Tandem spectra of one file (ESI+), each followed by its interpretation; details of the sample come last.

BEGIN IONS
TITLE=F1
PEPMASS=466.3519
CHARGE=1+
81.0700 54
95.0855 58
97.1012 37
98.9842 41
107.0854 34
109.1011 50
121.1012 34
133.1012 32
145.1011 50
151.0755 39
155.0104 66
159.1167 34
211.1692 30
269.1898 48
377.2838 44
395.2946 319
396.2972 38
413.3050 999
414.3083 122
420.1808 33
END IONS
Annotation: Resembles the [M+NH4]+ spectrum of trihydroxycholestanoic acid (CC(CCCC(C)C1CCC2C3C(O)CC4CC(O)CCC4(C)C3CC(O)C12C)C(=O)O, m/z 468.3684); the precursor differs by -H2. Formula C27H44O5, [M+NH4]+. The link is tentative. Elutes at 351 s.
Annotated peaks: 413.3050: C27H41O3+; 395.2946: C27H39O2+; 377.2838: C27H37O+; 159.1167: C12H15+; 145.1011: C11H13+; 133.1012: C10H13+; 121.1012: C9H13+; 109.1011: C8H13+; 107.0854: C8H11+; 97.1012: C7H13+; 95.0855: C7H11+; 81.0700: C6H9+

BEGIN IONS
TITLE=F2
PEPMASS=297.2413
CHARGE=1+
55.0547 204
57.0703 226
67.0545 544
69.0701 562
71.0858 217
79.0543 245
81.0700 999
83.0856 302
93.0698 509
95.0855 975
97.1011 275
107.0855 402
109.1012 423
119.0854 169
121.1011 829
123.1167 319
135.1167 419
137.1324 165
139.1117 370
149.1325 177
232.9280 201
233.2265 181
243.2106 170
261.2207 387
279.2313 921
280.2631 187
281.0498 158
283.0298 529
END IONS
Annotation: Composition C18H33O3+; not identified further. Elutes at 351 s.
Annotated peaks: 279.2313: C18H31O2+; 261.2207: C18H29O+; 243.2106: C18H27+; 233.2265: C17H29+; 149.1325: C11H17+; 139.1117: C9H15O+; 137.1324: C10H17+; 135.1167: C10H15+; 123.1167: C9H15+; 121.1011: C9H13+; 119.0854: C9H11+; 109.1012: C8H13+; 107.0855: C8H11+; 97.1011: C7H13+; 95.0855: C7H11+; 93.0698: C7H9+; 83.0856: C6H11+; 81.0700: C6H9+; 79.0543: C6H7+; 71.0858: C5H11+; 69.0701: C5H9+; 67.0545: C5H7+; 57.0703: C4H9+; 55.0547: C4H7+

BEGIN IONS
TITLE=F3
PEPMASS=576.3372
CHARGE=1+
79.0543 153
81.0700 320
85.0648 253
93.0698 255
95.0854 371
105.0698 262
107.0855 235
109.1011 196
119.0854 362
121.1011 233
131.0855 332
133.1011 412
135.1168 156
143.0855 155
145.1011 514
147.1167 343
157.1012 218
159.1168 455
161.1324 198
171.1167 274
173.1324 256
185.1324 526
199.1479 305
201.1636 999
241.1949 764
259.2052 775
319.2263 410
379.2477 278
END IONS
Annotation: Level 3: related to the [M+NH4]+ ion of a known compound, C=C1C(OC2OC(CO)C(O)C(O)C2O)CC2C(C)(C)C(O)CCC2(C)C1CCC(C)=CCOC(=O)CC(=O)O, with -C (-12.0000 Da). So [M+NH4]+ of C28H46O11. The link is tentative. Elutes at 352 s.
Annotated peaks: 241.1949: C18H25+; 201.1636: C15H21+; 199.1479: C15H19+; 185.1324: C14H17+; 173.1324: C13H17+; 171.1167: C13H15+; 161.1324: C12H17+; 159.1168: C12H15+; 157.1012: C12H13+; 147.1167: C11H15+; 145.1011: C11H13+; 143.0855: C11H11+; 135.1168: C10H15+; 133.1011: C10H13+; 131.0855: C10H11+; 121.1011: C9H13+; 119.0854: C9H11+; 109.1011: C8H13+; 107.0855: C8H11+; 105.0698: C8H9+; 95.0854: C7H11+; 93.0698: C7H9+; 81.0700: C6H9+; 79.0543: C6H7+

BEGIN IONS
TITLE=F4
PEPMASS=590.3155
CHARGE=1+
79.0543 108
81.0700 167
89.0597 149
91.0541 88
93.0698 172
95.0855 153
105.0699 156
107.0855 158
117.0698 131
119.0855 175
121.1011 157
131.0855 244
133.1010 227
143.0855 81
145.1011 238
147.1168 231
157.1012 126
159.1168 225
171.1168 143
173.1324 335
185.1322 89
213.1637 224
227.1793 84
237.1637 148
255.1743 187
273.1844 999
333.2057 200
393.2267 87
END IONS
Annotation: C28H48NO12+; most likely C28H44O12 as [M+NH4]+. No structure assigned. Elutes at 352 s.
Annotated peaks: 393.2267: C22H33O6+; 333.2057: C20H29O4+; 273.1844: C18H25O2+; 255.1743: C18H23O+; 237.1637: C18H21+; 227.1793: C17H23+; 213.1637: C16H21+; 185.1322: C14H17+; 173.1324: C13H17+; 171.1168: C13H15+; 159.1168: C12H15+; 157.1012: C12H13+; 147.1168: C11H15+; 145.1011: C11H13+; 143.0855: C11H11+; 133.1010: C10H13+; 131.0855: C10H11+; 121.1011: C9H13+; 119.0855: C9H11+; 117.0698: C9H9+; 107.0855: C8H11+; 105.0699: C8H9+; 95.0855: C7H11+; 93.0698: C7H9+; 91.0541: C7H7+; 89.0597: C4H9O2+; 81.0700: C6H9+; 79.0543: C6H7+

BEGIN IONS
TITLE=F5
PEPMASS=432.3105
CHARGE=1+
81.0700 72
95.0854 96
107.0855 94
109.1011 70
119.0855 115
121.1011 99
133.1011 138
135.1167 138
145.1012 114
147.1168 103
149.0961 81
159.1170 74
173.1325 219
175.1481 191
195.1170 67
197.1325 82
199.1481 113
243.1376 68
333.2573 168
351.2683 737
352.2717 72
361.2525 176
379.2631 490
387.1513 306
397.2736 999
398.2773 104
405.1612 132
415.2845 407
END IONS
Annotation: C26H42NO4+; most likely C26H38O4 as [M+NH4]+. No structure assigned. Elutes at 353 s.
Annotated peaks: 415.2845: C26H39O4+; 397.2736: C26H37O3+; 379.2631: C26H35O2+; 361.2525: C26H33O+; 351.2683: C25H35O+; 333.2573: C25H33+; 243.1376: C16H19O2+; 199.1481: C15H19+; 197.1325: C15H17+; 195.1170: C15H15+; 175.1481: C13H19+; 173.1325: C13H17+; 159.1170: C12H15+; 149.0961: C10H13O+; 147.1168: C11H15+; 145.1012: C11H13+; 135.1167: C10H15+; 133.1011: C10H13+; 121.1011: C9H13+; 119.0855: C9H11+; 109.1011: C8H13+; 107.0855: C8H11+; 95.0854: C7H11+; 81.0700: C6H9+
Candidates for C26H38O4 [M+NH4]+, with the chance of each: 0.11 CC=C1CCC2(C)C(CC(=O)C3C2CC(=O)C2(C)C(C(C)CCC(=O)O)CCC32)C1; 0.89 something else

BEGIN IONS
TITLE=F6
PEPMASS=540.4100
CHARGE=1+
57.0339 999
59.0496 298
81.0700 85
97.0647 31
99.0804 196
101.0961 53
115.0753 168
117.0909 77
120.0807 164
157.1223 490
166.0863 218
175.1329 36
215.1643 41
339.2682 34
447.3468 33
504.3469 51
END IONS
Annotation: Composition C27H58NO9+; not identified further. Elutes at 353 s.
Annotated peaks: 215.1643: C12H23O3+; 166.0863: C9H12NO2+; 157.1223: C9H17O2+; 117.0909: C6H13O2+; 115.0753: C6H11O2+; 101.0961: C6H13O+; 99.0804: C6H11O+; 81.0700: C6H9+; 59.0496: C3H7O+; 57.0339: C3H5O+

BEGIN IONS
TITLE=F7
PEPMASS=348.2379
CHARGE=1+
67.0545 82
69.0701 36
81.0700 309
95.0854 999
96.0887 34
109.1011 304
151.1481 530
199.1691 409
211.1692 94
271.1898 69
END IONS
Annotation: Composition C17H34NO6+; not identified further. Elutes at 354 s.
Annotated peaks: 271.1898: C15H27O4+; 211.1692: C13H23O2+; 199.1691: C12H23O2+; 151.1481: C11H19+; 109.1011: C8H13+; 95.0854: C7H11+; 81.0700: C6H9+; 67.0545: C5H7+

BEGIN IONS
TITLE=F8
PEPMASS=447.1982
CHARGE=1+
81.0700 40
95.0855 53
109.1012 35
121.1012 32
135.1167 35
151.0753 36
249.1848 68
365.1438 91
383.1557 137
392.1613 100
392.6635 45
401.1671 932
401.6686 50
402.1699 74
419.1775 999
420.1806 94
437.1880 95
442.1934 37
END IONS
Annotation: Unassigned. Elutes at 354 s.

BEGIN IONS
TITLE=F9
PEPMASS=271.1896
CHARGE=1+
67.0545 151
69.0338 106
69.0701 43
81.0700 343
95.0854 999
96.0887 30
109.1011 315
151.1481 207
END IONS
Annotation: C15H27O4+; most likely C15H26O4 as [M+H]+. No structure assigned. Elutes at 355 s.
Annotated peaks: 151.1481: C11H19+; 109.1011: C8H13+; 95.0854: C7H11+; 81.0700: C6H9+; 69.0701: C5H9+; 69.0338: C4H5O+; 67.0545: C5H7+

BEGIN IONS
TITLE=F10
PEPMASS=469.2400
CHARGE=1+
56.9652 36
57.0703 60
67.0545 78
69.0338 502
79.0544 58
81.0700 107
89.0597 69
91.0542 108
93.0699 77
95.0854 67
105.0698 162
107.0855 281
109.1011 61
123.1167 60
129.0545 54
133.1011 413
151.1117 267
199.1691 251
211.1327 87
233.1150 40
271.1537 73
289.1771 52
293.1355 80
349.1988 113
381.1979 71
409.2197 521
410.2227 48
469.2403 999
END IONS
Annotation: C22H38NaO9+; most likely C22H38O9 as [M+Na]+. No structure assigned. Elutes at 355 s.
Annotated peaks: 469.2403: C22H38NaO9+ (precursor); 409.2197: C20H34NaO7+; 349.1988: C18H30NaO5+; 293.1355: C14H22NaO5+; 289.1771: C16H26NaO3+; 271.1537: C14H23O5+; 233.1150: C12H18NaO3+; 211.1327: C12H19O3+; 199.1691: C12H23O2+; 151.1117: C10H15O+; 133.1011: C10H13+; 129.0545: C6H9O3+; 123.1167: C9H15+; 109.1011: C8H13+; 107.0855: C8H11+; 105.0698: C8H9+; 95.0854: C7H11+; 93.0699: C7H9+; 91.0542: C7H7+; 89.0597: C4H9O2+; 81.0700: C6H9+; 79.0544: C6H7+; 69.0338: C4H5O+; 67.0545: C5H7+; 57.0703: C4H9+

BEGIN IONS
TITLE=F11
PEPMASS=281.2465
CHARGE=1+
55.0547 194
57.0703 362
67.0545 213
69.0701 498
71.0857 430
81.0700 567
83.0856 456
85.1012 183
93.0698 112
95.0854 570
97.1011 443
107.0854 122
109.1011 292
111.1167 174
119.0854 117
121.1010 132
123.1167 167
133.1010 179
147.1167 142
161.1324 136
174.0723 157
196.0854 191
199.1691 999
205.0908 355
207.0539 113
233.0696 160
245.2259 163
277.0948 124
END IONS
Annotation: Composition C18H33O2+; not identified further. Elutes at 356 s.
Annotated peaks: 245.2259: C18H29+; 199.1691: C12H23O2+; 147.1167: C11H15+; 133.1010: C10H13+; 123.1167: C9H15+; 121.1010: C9H13+; 119.0854: C9H11+; 111.1167: C8H15+; 109.1011: C8H13+; 107.0854: C8H11+; 97.1011: C7H13+; 95.0854: C7H11+; 93.0698: C7H9+; 85.1012: C6H13+; 83.0856: C6H11+; 81.0700: C6H9+; 71.0857: C5H11+; 69.0701: C5H9+; 67.0545: C5H7+; 57.0703: C4H9+; 55.0547: C4H7+

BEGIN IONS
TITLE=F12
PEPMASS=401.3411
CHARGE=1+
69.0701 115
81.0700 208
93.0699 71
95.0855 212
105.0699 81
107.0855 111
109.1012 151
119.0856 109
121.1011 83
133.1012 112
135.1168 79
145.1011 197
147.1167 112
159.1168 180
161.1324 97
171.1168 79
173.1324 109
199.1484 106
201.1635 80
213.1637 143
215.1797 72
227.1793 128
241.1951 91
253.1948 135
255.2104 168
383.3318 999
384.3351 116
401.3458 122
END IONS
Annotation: Composition C27H45O2+; not identified further. Elutes at 357 s.
Annotated peaks: 401.3458: C27H45O2+ (precursor); 383.3318: C27H43O+; 255.2104: C19H27+; 241.1951: C18H25+; 227.1793: C17H23+; 215.1797: C16H23+; 213.1637: C16H21+; 201.1635: C15H21+; 199.1484: C15H19+; 173.1324: C13H17+; 171.1168: C13H15+; 161.1324: C12H17+; 159.1168: C12H15+; 147.1167: C11H15+; 145.1011: C11H13+; 135.1168: C10H15+; 133.1012: C10H13+; 121.1011: C9H13+; 119.0856: C9H11+; 109.1012: C8H13+; 107.0855: C8H11+; 105.0699: C8H9+; 95.0855: C7H11+; 93.0699: C7H9+; 81.0700: C6H9+; 69.0701: C5H9+

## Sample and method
Organism: Homo sapiens
MS platform: Q Exactive
Study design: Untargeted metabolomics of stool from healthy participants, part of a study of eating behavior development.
Extract: ethanol-water (9:1)
Method: C18 RP-UHPLC, Q Exactive, positive mode
Material: stool
Clinical group: healthy
Project: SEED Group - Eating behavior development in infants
Keywords: Metabolomics
